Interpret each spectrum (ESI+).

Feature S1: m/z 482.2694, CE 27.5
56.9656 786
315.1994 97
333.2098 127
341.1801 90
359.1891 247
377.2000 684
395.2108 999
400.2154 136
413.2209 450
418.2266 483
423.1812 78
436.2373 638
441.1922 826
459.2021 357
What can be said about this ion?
Not annotated.

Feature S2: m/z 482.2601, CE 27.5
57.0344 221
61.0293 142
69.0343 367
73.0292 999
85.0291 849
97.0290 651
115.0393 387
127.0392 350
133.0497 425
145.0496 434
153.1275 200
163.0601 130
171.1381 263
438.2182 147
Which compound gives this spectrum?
Ion C21H40NO11+, likely [M+NH4]+ of C21H36O11; structure open.
Peak assignments: 57.0344 C3H5O+; 61.0293 C2H5O2+; 69.0343 C4H5O+; 73.0292 C3H5O2+; 85.0291 C4H5O2+; 97.0290 C5H5O2+; 115.0393 C5H7O3+; 127.0392 C6H7O3+; 133.0497 C5H9O4+; 145.0496 C6H9O4+; 153.1275 C10H17O+; 163.0601 C6H11O5+; 171.1381 C10H19O2+

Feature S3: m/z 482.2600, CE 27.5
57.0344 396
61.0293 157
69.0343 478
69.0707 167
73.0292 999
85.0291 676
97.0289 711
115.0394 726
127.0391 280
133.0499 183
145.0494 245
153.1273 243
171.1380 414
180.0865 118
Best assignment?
Ion C21H40NO11+, likely [M+NH4]+ of C21H36O11; structure open.
Peak assignments: 57.0344 C3H5O+; 61.0293 C2H5O2+; 69.0343 C4H5O+; 69.0707 C5H9+; 73.0292 C3H5O2+; 85.0291 C4H5O2+; 97.0289 C5H5O2+; 115.0394 C5H7O3+; 127.0391 C6H7O3+; 133.0499 C5H9O4+; 145.0494 C6H9O4+; 153.1273 C10H17O+; 171.1380 C10H19O2+; 180.0865 C6H14NO5+

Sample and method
Organism listed for the study: Sagittaria trifolia
Instrument: Q Exactive
Dataset: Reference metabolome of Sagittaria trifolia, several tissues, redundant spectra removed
